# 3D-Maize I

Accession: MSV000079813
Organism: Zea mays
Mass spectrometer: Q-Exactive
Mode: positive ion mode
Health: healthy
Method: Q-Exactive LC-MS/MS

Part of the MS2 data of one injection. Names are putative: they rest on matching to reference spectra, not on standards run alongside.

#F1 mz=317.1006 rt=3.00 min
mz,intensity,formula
121.029,29,C7H5O2+
122.032,3,
155.070,3,
163.039,4,C9H7O3+
181.049,100,C9H9O4+
182.053,11,
ID: Likely formula C17H16O6 ([M+H]+, ion C17H17O6+). Confidence 0.99.
Ranked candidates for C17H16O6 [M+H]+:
COc1cc(O)c(C(=O)CC(=O)c2ccc(O)cc2)c(OC)c1 (12%)
none of these (88%)

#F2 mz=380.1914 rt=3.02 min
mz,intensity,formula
81.035,25,
85.029,88,C4H5O2+
87.009,26,
95.087,24,
97.029,38,C5H5O2+
97.102,48,C7H13+
99.045,33,C5H7O2+
105.019,66,C3H5O4+
109.029,42,C6H5O2+
115.113,27,
123.046,26,
127.039,100,C6H7O3+
131.072,26,
145.050,50,C6H9O4+
159.031,27,
202.110,23,
309.135,24,C16H21O6+
339.090,28,
ID: Likely formula C16H26O9 ([M+NH4]+, ion C16H30NO9+). Confidence 0.95.

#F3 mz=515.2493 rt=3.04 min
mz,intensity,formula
85.030,11,
103.039,15,
107.086,16,C8H11+
109.029,6,C6H5O2+
121.101,7,C9H13+
127.039,20,
133.101,73,C10H13+
134.105,8,
137.096,37,C9H13O+
145.030,6,
145.049,13,C6H9O4+
149.135,7,
163.060,10,
173.135,6,
177.055,28,
191.143,100,C13H19O+
192.147,16,
209.154,7,C13H21O2+
ID: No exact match. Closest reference: a known compound, CC1=C(C=CC(C)OC2OC(CO)C(O)C(O)C2OC2OCC(O)(CO)C2O)C(C)(C)CC(=O)C1 ([M+H]+ 503.2487), shifted by +12.0000 (+C). (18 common, 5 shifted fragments) Ion C25H39O11+, neutral C25H38O11. The scaffold is a hypothesis.

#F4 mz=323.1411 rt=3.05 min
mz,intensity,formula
81.071,3,
85.029,3,
119.050,6,C8H7O+ (*C=Cc1ccc(O)cc1)
123.118,2,
147.044,100,C9H7O2+ coumaroyl acylium
148.049,10,
160.076,10,C10H10NO+ (*CCc1c[nH]c2ccc(O)cc12)
163.039,16,C9H7O3+
193.087,2,
261.152,2,
ID: [M+H]+ of C19H18N2O3: N-(p-Coumaroyl) serotonin, O=C(C=Cc1ccc(O)cc1)NCCc1c[nH]c2ccc(O)cc12. Likely class: Indoles and derivatives. Confidence 0.92.
Ranked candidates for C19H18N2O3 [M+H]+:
N-(p-Coumaroyl) serotonin, O=C(C=Cc1ccc(O)cc1)NCCc1c[nH]c2ccc(O)cc12 (92%)
none of these (8%)

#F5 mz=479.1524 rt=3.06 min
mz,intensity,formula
121.029,74,C7H5O2+
121.067,3,
122.032,6,
147.046,4,
149.060,7,C9H9O2+
163.040,5,C9H7O3+
177.055,10,C10H9O3+
179.071,5,C10H11O3+
181.027,3,
181.050,100,C9H9O4+
181.088,3,
182.053,9,
209.081,16,C11H13O4+
299.091,18,C17H15O5+
300.100,4,
317.102,81,C17H17O6+
318.106,22,
334.219,4,
ID: Likely formula C23H26O11 ([M+H]+, ion C23H27O11+). Likely class: Flavonoids. Confidence 0.93.

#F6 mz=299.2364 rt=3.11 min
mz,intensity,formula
81.070,70,C6H9+
95.086,33,C7H11+
109.101,22,C8H13+
119.086,23,C9H11+
121.101,20,C9H13+
123.117,21,C9H15+
133.101,33,C10H13+
145.101,23,C11H13+
147.117,29,C11H15+
149.133,20,C11H17+
157.103,34,
159.117,31,C12H15+
161.133,26,C12H17+
211.148,24,C16H19+
281.226,100,C21H29+
282.229,27,
283.241,20,
299.237,45,precursor
ID: Composition C21H31O+; not identified further. Likely class: Steroids and steroid derivatives. Confidence 1.00.
Ranked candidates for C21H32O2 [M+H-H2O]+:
5beta-pregnan-3,20-dione, CC(=O)C1CCC2C3CCC4CC(=O)CCC4(C)C3CCC12C (29%)
C=C1CCC2C3CCC4CC(C)(O)CCC4(C=O)C3CCC12C (4%)
none of these (67%)

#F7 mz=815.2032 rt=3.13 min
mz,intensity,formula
97.029,12,C5H5O2+
109.030,2,
145.029,7,C9H5O2+
147.046,7,
167.036,5,
177.055,47,C10H9O3+
245.084,4,
291.088,3,
315.055,2,
331.046,5,C16H11O8+
331.081,100,C17H15O7+
332.084,18,
463.194,4,C31H27O4+
507.114,7,C23H23O13+
ID: COc1cc(-c2cc(=O)c3c(O)cc(OC4OC(C(=O)O)C(O)C(O)C4OC4OC(COC(=O)C=Cc5ccc(O)cc5)C(O)C(O)C4O)cc3o2)cc(OC)c1O or a close isomer (C38H38O20, [M+H]+). Likely class: Flavonoids. Confidence 0.90.

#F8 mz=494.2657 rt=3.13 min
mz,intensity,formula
148.112,12,C10H14N+
161.120,6,
174.128,5,C12H16N+
175.135,2,
176.143,24,C12H18N+
177.147,3,
188.143,10,C13H18N+
189.149,2,
209.080,3,
417.218,5,C26H29N2O3+
419.233,100,C26H31N2O3+
420.236,39,
421.239,4,
466.269,3,
476.254,98,C28H34N3O4+
477.257,40,
478.259,5,
494.265,79,precursor
ID: Level 2: Paraherquamide | C28H35N3O5 | [M+H]+ | CN1C(=O)C23CC4C1(CN2CCC3(C)O)CC1(C(=O)Nc2c1ccc1c2OC=CC(C)(C)O1)C4(C)C. Compound class: Organoheterocyclic compounds / Azaspirodecane derivatives.

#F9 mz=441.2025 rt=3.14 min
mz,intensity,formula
117.034,2,C8H5O+
145.028,25,C9H5O2+
146.032,3,
177.055,100,C10H9O3+ feruloyl acylium
178.058,12,
248.128,4,C14H18NO3+ (*CCCCNC(=O)C=Cc1ccc(O)c(OC)c1)
265.154,28,C14H21N2O3+ (*NCCCCNC(=O)C=Cc1ccc(O)c(OC)c1)
266.158,5,
441.201,2,precursor
ID: Diferuloyl putrescine, C24H28N2O6, [M+H]+, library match (level 2). SMILES COc1cc(C=CC(=O)NCCCCNC(=O)C=Cc2ccc(O)c(OC)c2)ccc1O. (Benzenoids / Phenols)

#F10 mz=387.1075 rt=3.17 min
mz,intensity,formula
131.049,10,C9H7O+
155.070,9,C8H11O3+
166.050,16,
193.050,16,C10H9O4+
201.055,9,C12H9O3+
265.091,11,
287.034,14,
291.065,11,C18H11O4+
307.102,8,
308.068,9,
319.060,33,C19H11O5+
320.064,10,
323.091,46,C19H15O5+
324.094,10,
325.106,8,C19H17O5+
343.172,12,
351.086,100,C20H15O6+
352.089,26,
ID: Likely formula C20H18O8 ([M+H]+, ion C20H19O8+). Confidence 0.92.
Ranked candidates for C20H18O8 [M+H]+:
Diferulic acid, COc1cc(C=CC(=O)O)cc(-c2cc(C=CC(=O)O)cc(OC)c2O)c1O (12%)
DCA-CC, COc1cc(C2Oc3c(OC)cc(C=CC(=O)O)cc3C2C(=O)O)ccc1O (7%)
COc1cc(C=CC(=O)O)cc(-c2c(C=CC(=O)O)ccc(O)c2OC)c1O (5%)
COc1cc(C=C(C(=O)O)c2c(C=CC(=O)O)ccc(OC)c2O)ccc1O (3%)
none of these (73%)

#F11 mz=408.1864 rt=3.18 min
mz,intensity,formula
81.034,18,C5H5O+
85.029,83,C4H5O2+
87.008,25,C3H3O3+
97.029,51,C5H5O2+
97.102,6,C7H13+
99.045,18,C5H7O2+
105.019,70,C3H5O4+
108.045,21,
109.029,35,C6H5O2+
126.057,8,
127.039,100,C6H7O3+
128.043,9,
143.109,13,
145.049,41,C6H9O4+
147.046,5,
159.029,28,C6H7O5+
231.050,20,C9H11O7+
248.076,8,C9H14NO7+
ID: Composition C17H30NO10+; not identified further. Confidence 0.94.

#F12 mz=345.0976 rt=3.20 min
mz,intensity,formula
81.035,10,
85.030,8,
99.045,6,
109.029,11,C6H5O2+
121.065,6,C8H9O+
127.039,21,C6H7O3+
151.039,7,C8H7O3+
181.049,11,C9H9O4+
257.085,5,
284.067,16,C16H12O5+•
285.077,5,C16H13O5+
299.100,8,
312.062,37,C17H12O6+•
313.072,7,C17H13O6+
327.093,4,
330.073,26,C17H14O7+•
331.076,6,
345.096,100,precursor
ID: Composition C18H17O7+; not identified further. Confidence 0.99.

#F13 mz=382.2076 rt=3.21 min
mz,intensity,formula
81.034,11,C5H5O+
85.029,90,C4H5O2+
86.032,5,
87.008,32,C3H3O3+
97.029,37,C5H5O2+
99.044,16,C5H7O2+
105.019,100,C3H5O4+
109.029,29,C6H5O2+
127.039,96,C6H7O3+
128.042,8,
145.050,39,C6H9O4+
159.029,15,C6H7O5+
185.098,8,
189.039,5,C7H9O6+
213.039,5,
231.050,31,
236.149,6,C10H22NO5+
249.060,8,
ID: Likely formula C16H28O9 ([M+NH4]+, ion C16H32NO9+). Likely class: Fatty Acyls. Confidence 0.99.

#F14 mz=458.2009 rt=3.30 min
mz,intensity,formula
85.029,88,C4H5O2+
91.055,34,C7H7+
97.030,40,
99.045,26,C5H7O2+
105.020,61,
109.029,41,C6H5O2+
121.065,39,C8H9O+
127.039,100,C6H7O3+
131.087,32,
133.103,21,
145.050,41,C6H9O4+
147.045,30,C9H7O2+
157.101,83,C12H13+
159.031,19,C9H5NO2+•
175.112,49,C12H15O+
193.122,52,C12H17O2+
231.054,23,C12H9NO4+•
373.162,30,
ID: Composition C21H32NO10+; not identified further. Confidence 1.00.

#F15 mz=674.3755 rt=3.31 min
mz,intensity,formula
85.029,32,C4H5O2+
97.029,10,C5H5O2+
127.039,14,C6H7O3+
135.117,8,C10H15+
141.018,32,C6H5O4+
145.050,29,C6H9O4+
147.117,11,C11H15+
149.132,11,C11H17+
159.117,15,C12H15+
161.132,14,C12H17+
173.132,10,C13H17+
175.148,11,C13H19+
187.148,18,C14H19+
201.164,10,C15H21+
257.226,12,C19H29+
283.242,100,C21H31+
284.245,26,
301.252,19,C21H33O+
ID: Likely formula C33H52O13 ([M+NH4]+, ion C33H56NO13+). Likely class: Steroids and steroid derivatives. Confidence 0.92.

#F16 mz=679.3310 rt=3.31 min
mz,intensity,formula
145.029,2,
177.054,10,C10H9O3+
185.042,4,
199.021,3,
203.052,6,C6H12NaO6+
213.127,3,
288.134,3,
361.073,4,
379.085,3,
503.298,100,C27H44NaO7+
504.301,38,
505.305,4,
679.330,99,precursor
ID: Likely formula C33H52O13 ([M+Na]+, ion C33H52NaO13+). Confidence 0.97.

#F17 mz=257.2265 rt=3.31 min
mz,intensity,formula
81.070,24,C6H9+
93.071,15,
95.086,22,C7H11+
105.071,12,
107.086,17,C8H11+
109.102,16,C8H13+
119.086,10,C9H11+
121.101,22,C9H13+
123.119,8,
133.102,11,C10H13+
135.117,29,C10H15+
147.117,37,C11H15+
149.133,24,C11H17+
161.133,49,C12H17+
175.148,34,C13H19+
201.164,9,C15H21+
240.142,12,
257.226,100,precursor
ID: Composition C19H29+; not identified further. Confidence 1.00.
Ranked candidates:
Androstane-3,17-diol, CC12CCC3C(CCC4CC(O)CCC43C)C1CCC2O as [M+H-2H2O]+ (17%)
CC12CCCC1C1CC=C3CC(O)CCC3(C)C1CC2 as [M+H-H2O]+ (9%)
CC12CCCC=C1CCC1C2CCC2(C)C(O)CCC12 as [M+H-H2O]+ (9%)
none of these (65%)

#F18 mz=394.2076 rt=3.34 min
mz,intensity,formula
81.034,18,C5H5O+
85.029,100,C4H5O2+
87.008,22,C3H3O3+
97.029,37,C5H5O2+
99.044,20,C5H7O2+
105.019,52,C3H5O4+
109.029,36,C6H5O2+
109.102,7,C8H13+
111.117,39,C8H15+
113.096,6,C7H13O+
115.039,7,C5H7O3+
127.039,93,C6H7O3+
128.042,7,
129.128,50,C8H17O+
131.070,26,C6H11O3+
145.050,36,C6H9O4+
159.029,29,C6H7O5+
231.050,20,
ID: Likely formula C17H28O9 ([M+NH4]+, ion C17H32NO9+). Confidence 0.96.

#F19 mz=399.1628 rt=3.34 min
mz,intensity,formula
81.071,1,
95.087,1,
107.087,1,
121.066,1,
123.118,1,
131.070,3,C6H11O3+
147.045,1,
167.072,2,
227.056,1,C10H11O6+
243.142,1,
271.047,2,
313.162,4,C14H26NaO6+
314.169,1,
329.194,7,
355.173,23,C16H28NaO7+
356.177,5,
383.154,1,
399.162,100,precursor
ID: Likely formula C17H28O9 ([M+Na]+, ion C17H28NaO9+). Another ion of the same compound would help confirm this. Confidence 0.93.

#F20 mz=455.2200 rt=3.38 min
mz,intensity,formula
145.028,25,C9H5O2+
146.032,3,
177.055,100,C10H9O3+
178.058,11,
279.170,29,C15H23N2O3+
280.173,7,
ID: Level 3: related to the [M+H]+ ion of Diferuloyl putrescine, COc1cc(C=CC(=O)NCCCCNC(=O)C=Cc2ccc(O)c(OC)c2)ccc1O, with +CH2 (+14.0157 Da). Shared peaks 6, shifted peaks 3. Ion C25H31N2O6+, neutral C25H30N2O6. Likely change: one more CH2 (methylated form or homolog). Treat the relationship as a lead only.

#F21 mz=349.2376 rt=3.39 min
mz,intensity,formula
81.071,13,C6H9+
95.086,11,C7H11+
97.065,50,C6H9O+
107.086,13,C8H11+
119.087,12,
133.101,12,C10H13+
145.101,14,C11H13+
173.099,13,
173.135,12,
211.148,12,
251.180,16,C19H23+
269.190,54,C19H25O+
270.194,15,
287.200,29,C19H27O2+
295.205,16,C21H27O+
313.216,24,C21H29O2+
331.226,26,C21H31O3+
349.237,100,precursor
ID: Likely formula C21H32O4 ([M+H]+, ion C21H33O4+). Likely class: Steroids and steroid derivatives. Confidence 0.95.

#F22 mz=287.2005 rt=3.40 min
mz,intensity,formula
81.071,22,
93.071,12,
95.087,14,
97.065,23,C6H9O+
107.086,16,C8H11+
109.102,22,C8H13+
113.021,16,
121.103,9,
123.081,100,C8H11O+
124.084,12,
135.119,11,
145.102,12,C11H13+
163.148,51,C12H19+
173.097,11,C12H13O+
177.127,12,C12H17O+
251.181,12,C19H23+
269.190,31,C19H25O+
287.200,100,precursor
ID: Composition C19H27O2+; not identified further. Confidence 0.99.
Ranked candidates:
11beta,17beta-dihydroxyandrost-4-ene-3-one, CC12CCC(=O)C=C1CCC1C2C(O)CC2(C)C(O)CCC12 as [M+H-H2O]+ (21%)
COC1=CCC2=C(CCC3C2CCC2(C)C(=O)CCC32)C1 as [M+H]+ (9%)
C=C1CC2C3COCC3(C)CCC2C2(C)CCC(=O)C=C12 as [M+H]+ (8%)
none of these (62%)

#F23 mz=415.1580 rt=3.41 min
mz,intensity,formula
127.000,3,C3H4NaO4+
133.101,2,
167.032,9,C6H8NaO4+
167.070,2,
167.104,3,C8H16NaO2+
177.055,2,
185.042,6,C6H10NaO5+
227.052,21,C8H12NaO6+
228.057,2,
271.042,67,C9H12NaO8+
272.046,8,
273.167,5,
289.053,3,C9H14NaO9+
329.157,4,C14H26NaO7+
345.188,15,
371.167,17,C16H28NaO8+
372.171,4,
415.157,100,precursor
ID: Likely formula C17H28O10 ([M+Na]+, ion C17H28NaO10+). Confidence 0.92.
Ranked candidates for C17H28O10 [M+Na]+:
CCCCCCCC(=O)OC1OC(COC(=O)CC(=O)O)C(O)C(O)C1O (in silico) (19%)
none of these (81%)

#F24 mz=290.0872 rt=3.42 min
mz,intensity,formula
84.045,100,C4H6NO+
85.029,16,C4H5O2+
85.048,7,
87.045,7,C4H7O2+
103.039,23,C4H7O3+
109.102,7,C8H13+
123.119,4,
126.055,26,C6H8NO2+
127.039,4,C6H7O3+
129.018,7,C5H5O4+
147.029,6,C5H7O5+
168.066,9,C8H10NO3+
172.097,11,C8H14NO3+
186.076,5,C8H12NO4+
186.113,7,
189.039,9,C7H9O6+
272.076,6,C11H14NO7+
290.087,23,precursor
ID: Composition C11H16NO8+; not identified further. Confidence 0.98.

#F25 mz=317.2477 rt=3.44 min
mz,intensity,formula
81.071,7,C6H9+
95.086,9,C7H11+
97.065,87,C6H9O+
107.086,7,C8H11+
109.065,74,C7H9O+
109.101,7,C8H13+
110.068,7,
121.029,26,C7H5O2+
121.101,6,C9H13+
123.081,8,C8H11O+
123.117,6,C9H15+
177.128,8,C12H17O+
181.050,39,
203.179,6,C15H23+
273.221,7,C19H29O+
281.226,13,C21H29+
299.236,16,C21H31O+
317.247,100,precursor
ID: Composition C21H33O2+; not identified further. Likely class: Steroids and steroid derivatives. Confidence 1.00.

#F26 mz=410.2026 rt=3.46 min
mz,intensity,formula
81.034,14,C5H5O+
85.029,80,C4H5O2+
87.008,25,C3H3O3+
97.029,56,C5H5O2+
99.044,19,C5H7O2+
105.019,54,C3H5O4+
108.045,19,
109.029,37,C6H5O2+
126.055,9,
127.039,100,C6H7O3+
128.042,7,
129.018,5,C5H5O4+
131.070,7,C6H11O3+
145.050,48,C6H9O4+
159.029,31,C6H7O5+
230.066,5,
231.050,17,
248.077,6,C9H14NO7+
ID: Likely formula C17H28O10 ([M+NH4]+, ion C17H32NO10+). Confidence 0.91.
Ranked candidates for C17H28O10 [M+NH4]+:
CCCCCCCC(=O)OC1OC(COC(=O)CC(=O)O)C(O)C(O)C1O (in silico) (19%)
none of these (81%)

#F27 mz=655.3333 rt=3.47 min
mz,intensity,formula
85.029,20,C4H5O2+
95.086,6,C7H11+
97.029,7,C5H5O2+
97.065,43,C6H9O+
109.065,33,C7H9O+
123.081,6,C8H11O+
127.039,8,C6H7O3+
141.018,20,C6H5O4+
145.050,15,C6H9O4+
149.096,6,C10H13O+
149.132,16,C11H17+
173.132,5,C13H17+
281.226,22,C21H29+
282.229,7,
299.237,95,C21H31O+
300.240,25,
317.247,100,C21H33O2+
318.251,28,
ID: Likely formula C33H50O13 ([M+H]+, ion C33H51O13+). Likely class: Steroids and steroid derivatives. Confidence 0.99.

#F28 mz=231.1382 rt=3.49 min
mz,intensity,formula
81.034,9,C5H5O+
85.029,13,C4H5O2+
87.045,100,C4H7O2+
93.070,8,C7H9+
105.070,8,C8H9+
107.086,8,C8H11+
109.101,9,C8H13+
127.040,8,
131.086,9,C10H11+
143.086,12,C11H11+
145.101,10,C11H13+
157.101,8,C12H13+
159.117,8,C12H15+
172.097,54,
185.133,13,C14H17+
187.148,10,C14H19+
213.127,20,C15H17O+
231.138,43,precursor
ID: Composition C15H19O2+; not identified further. Confidence 1.00.
Ranked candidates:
Dehydrocostus lactone, C=C1C(=O)OC2C1CCC(=C)C1CCC(=C)C12 as [M+H]+ (8%)
Atractylenolide III, C=C1CCCC2(C)CC3(O)OC(=O)C(C)=C3CC12 as [M+H-H2O]+ (4%)
C=C1C(=O)OC2C1CCC1(C)C3CC3C(=C)C21 as [M+H]+ (3%)
none of these (85%)

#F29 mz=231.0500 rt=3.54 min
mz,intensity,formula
81.034,90,C5H5O+
85.029,100,C4H5O2+
87.008,54,C3H3O3+
87.045,92,C4H7O2+
97.029,14,C5H5O2+
99.045,49,C5H7O2+
105.019,12,C3H5O4+
109.029,73,C6H5O2+
109.102,7,
127.039,78,C6H7O3+
128.042,7,
131.086,7,
172.097,51,
185.133,10,
187.148,9,
213.040,11,C9H9O6+
213.127,11,
231.054,9,
ID: Best ion formula, uncertain: C9H11O7+. Confidence 0.66.
